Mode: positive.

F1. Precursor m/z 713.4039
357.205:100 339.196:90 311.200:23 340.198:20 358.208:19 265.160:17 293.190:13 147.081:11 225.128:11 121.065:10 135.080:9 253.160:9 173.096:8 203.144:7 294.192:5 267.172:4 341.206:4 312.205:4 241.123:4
Fragments: 357.205 C22H29O4+, 339.196 C22H27O3+, 311.200 C21H27O2+, 265.160 C19H21O+. Ion formula C44H57O8+; adduct and structure open. Likely class: Steroids and steroid derivatives. (p = 0.94). Eluted at 244 s.

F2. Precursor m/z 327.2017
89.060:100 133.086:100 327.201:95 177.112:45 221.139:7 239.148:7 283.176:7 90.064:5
Ion formula C14H31O8+; adduct and structure open. Likely class: Organooxygen compounds. (p = 1.00). Eluted at 141 s.

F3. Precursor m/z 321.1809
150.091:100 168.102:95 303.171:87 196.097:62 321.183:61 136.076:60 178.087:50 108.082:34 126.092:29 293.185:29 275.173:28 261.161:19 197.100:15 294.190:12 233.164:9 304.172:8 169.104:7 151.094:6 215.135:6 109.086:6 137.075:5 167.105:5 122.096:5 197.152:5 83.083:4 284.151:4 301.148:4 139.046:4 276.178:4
C17H25N2O4+; most likely C17H24N2O4 as [M+H]+. No structure assigned. (p = 0.89). Eluted at 208 s.

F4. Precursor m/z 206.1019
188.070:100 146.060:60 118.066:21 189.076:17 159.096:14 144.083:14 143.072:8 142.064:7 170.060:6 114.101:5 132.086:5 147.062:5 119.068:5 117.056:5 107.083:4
Not annotated. Eluted at 90 s.

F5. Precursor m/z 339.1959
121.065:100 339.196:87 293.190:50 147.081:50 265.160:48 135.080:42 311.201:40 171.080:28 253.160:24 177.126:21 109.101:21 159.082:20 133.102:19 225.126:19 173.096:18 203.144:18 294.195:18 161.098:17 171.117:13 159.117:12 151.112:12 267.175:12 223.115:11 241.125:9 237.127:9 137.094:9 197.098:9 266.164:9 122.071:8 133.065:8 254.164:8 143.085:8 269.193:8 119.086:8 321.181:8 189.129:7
Fragments: 311.201 C21H27O2+, 293.190 C21H25O+, 265.160 C19H21O+, 147.081 C10H11O+, 135.080 C9H11O+, 121.065 C8H9O+. Ion formula C22H27O3+; adduct and structure open. Likely class: Steroids and steroid derivatives. (p = 1.00) May be an in-source fragment of F1. Eluted at 245 s.

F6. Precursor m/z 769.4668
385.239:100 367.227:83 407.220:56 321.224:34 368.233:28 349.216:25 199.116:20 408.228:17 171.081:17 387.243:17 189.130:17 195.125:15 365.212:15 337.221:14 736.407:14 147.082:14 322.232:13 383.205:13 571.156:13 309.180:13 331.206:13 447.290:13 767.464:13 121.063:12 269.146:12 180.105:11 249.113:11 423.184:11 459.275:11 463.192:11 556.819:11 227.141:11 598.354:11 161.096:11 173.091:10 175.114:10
Ion formula C48H65O8+; adduct and structure open. This ion alone may not settle the call. (p = 0.91). Eluted at 274 s.

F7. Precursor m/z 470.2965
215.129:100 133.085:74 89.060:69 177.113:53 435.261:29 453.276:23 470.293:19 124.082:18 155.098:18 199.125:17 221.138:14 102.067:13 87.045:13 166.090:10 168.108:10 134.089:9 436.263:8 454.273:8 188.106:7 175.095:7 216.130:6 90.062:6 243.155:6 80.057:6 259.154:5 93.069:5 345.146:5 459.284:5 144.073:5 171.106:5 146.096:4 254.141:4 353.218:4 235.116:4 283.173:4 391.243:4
Assigned ions: 435.261 C21H39O9+, 221.138 C10H21O5+, 215.129 C11H19O4+, 177.113 C8H17O4+, 89.060 C4H9O2+, 87.045 C4H7O2+. C21H44NO10+; most likely C21H40O10 as [M+NH4]+. No structure assigned. (p = 0.90). Eluted at 222 s.
Candidates for C21H40O10 [M+NH4]+, with the chance of each: O=C(O)CCCCCCCC(=O)OCCOCCOCCOCCOCCOCCO (in silico) 17%; other 83%

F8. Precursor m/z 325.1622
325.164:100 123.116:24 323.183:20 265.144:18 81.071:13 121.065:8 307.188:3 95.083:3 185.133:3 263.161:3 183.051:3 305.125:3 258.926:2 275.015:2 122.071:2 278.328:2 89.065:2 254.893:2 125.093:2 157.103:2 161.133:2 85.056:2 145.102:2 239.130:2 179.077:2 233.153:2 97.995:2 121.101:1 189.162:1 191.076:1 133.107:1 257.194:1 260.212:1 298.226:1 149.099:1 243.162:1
Main product ions: 265.144 C15H21O4+, 263.161 C14H24NaO3+, 185.133 C14H17+, 123.116 C9H15+, 121.065 C8H9O+, 81.071 C6H9+. Ion formula C15H26NaO6+; adduct and structure open. (p = 0.91). Eluted at 299 s.

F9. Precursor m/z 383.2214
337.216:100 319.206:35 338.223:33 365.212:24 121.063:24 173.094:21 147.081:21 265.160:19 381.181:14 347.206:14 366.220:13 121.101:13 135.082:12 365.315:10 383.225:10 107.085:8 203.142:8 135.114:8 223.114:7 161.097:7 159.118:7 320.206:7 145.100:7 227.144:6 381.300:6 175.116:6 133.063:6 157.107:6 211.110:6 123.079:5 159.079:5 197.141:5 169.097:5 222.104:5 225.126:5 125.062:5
Ion formula C24H31O4+; adduct and structure open. Likely class: Steroids and steroid derivatives. (p = 0.98). Eluted at 272 s.
Candidates, with the chance of each: CC(C=CC(=O)O)C1CCC2C3C(O)CC4=CC(=O)C=CC4(C)C3CC(O)C12C as [M+H-H2O]+ 10%; CC(C=CC(=O)O)C1CCC2C3CCC4=CC(=O)C=CC4(C)C3CC(=O)C12C as [M+H]+ (in silico) 9%; other 81%

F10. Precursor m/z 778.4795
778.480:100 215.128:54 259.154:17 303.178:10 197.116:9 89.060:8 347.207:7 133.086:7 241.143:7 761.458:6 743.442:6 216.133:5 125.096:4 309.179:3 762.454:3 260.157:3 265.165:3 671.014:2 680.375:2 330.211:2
Fragments: 259.154 C13H23O5+, 215.128 C11H19O4+. C35H72NO17+; most likely C35H68O17 as [M+NH4]+. No structure assigned. (p = 0.92). Eluted at 240 s.
Candidates for C35H68O17 [M+NH4]+, with the chance of each: O=C(O)CCCCCCCC(=O)OCCOCCOCCOCCOCCOCCOCCOCCOCCOCCOCCOCCOCCO (in silico) 22%; other 78%

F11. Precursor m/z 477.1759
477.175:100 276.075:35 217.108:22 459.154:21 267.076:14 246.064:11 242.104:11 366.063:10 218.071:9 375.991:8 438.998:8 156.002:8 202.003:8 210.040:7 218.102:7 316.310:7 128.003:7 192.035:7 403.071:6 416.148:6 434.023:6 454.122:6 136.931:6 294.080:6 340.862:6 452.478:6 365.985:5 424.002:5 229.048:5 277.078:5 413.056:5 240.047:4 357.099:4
No confident match or formula. Eluted at 53 s.

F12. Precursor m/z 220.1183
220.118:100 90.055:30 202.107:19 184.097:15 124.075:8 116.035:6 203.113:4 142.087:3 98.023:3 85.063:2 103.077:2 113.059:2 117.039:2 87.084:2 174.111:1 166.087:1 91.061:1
Main product ions: 202.107 C9H16NO4+, 184.097 C9H14NO3+, 90.055 C3H8NO2+. Formula C9H17NO5, ion [M+H]+. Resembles pantothenic acid (O=C(O)CCNC(=O)C(O)C(C)(C)CO) but not peak for peak; possibly an isomer. (Organic oxygen compounds > Organooxygen compounds). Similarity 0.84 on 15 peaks. Eluted at 50 s.

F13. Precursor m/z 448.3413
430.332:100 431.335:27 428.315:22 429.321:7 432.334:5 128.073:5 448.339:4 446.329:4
Ion formula C27H46NO4+; adduct and structure open. Likely class: Steroids and steroid derivatives. (p = 1.00). Eluted at 230 s.

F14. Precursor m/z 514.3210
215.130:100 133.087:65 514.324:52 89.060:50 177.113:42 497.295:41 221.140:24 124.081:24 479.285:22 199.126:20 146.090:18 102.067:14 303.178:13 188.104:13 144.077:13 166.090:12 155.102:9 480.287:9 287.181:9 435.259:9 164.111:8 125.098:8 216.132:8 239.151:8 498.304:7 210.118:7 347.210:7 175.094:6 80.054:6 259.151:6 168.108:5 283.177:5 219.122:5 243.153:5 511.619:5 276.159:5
Fragment formulas: 497.295 C23H45O11+, 479.285 C23H43O10+, 177.113 C8H17O4+, 89.060 C4H9O2+. Ion formula C23H48NO11+; adduct and structure open. (p = 0.95). Eluted at 227 s.

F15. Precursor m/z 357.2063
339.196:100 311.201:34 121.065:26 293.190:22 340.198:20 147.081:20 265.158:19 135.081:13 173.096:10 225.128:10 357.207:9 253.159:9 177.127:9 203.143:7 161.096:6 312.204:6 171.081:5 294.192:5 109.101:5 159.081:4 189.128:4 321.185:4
Ion formula C22H29O4+; adduct and structure open. Likely class: Steroids and steroid derivatives. (p = 1.00). Eluted at 245 s.

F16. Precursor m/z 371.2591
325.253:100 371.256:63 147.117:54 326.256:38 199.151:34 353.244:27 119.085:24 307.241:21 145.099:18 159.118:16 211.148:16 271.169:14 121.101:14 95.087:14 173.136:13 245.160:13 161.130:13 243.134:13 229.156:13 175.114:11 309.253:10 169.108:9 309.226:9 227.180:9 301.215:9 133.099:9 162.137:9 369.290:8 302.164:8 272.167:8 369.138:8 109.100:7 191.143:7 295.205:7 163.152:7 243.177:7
Peaks explained: 325.253 C23H33O+, 307.241 C23H31+, 147.117 C11H15+, 119.085 C9H11+. Ion formula C24H35O3+; adduct and structure open. (p = 0.97). Eluted at 306 s.

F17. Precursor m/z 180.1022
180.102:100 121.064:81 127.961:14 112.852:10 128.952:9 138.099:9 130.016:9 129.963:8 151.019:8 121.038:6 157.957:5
Ion formula C10H14NO2+; adduct and structure open. (p = 0.92). Eluted at 124 s.

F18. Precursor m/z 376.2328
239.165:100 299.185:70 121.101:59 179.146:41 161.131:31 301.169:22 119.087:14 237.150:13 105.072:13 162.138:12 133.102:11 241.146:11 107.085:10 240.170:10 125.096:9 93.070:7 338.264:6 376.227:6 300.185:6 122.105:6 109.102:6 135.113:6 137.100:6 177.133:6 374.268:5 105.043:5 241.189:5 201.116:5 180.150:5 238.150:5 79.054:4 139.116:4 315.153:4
Fragments: 299.185 C16H27O5+, 239.165 C14H23O3+, 121.101 C9H13+. C18H34NO7+; most likely C18H30O7 as [M+NH4]+. No structure assigned. (p = 0.97). Eluted at 279 s.

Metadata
Species: Homo sapiens
Acquired on: maXis
Study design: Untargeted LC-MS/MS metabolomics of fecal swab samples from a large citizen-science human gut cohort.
Material: feces
Extract: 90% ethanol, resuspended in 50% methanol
Study: AmericanGut3K dataset
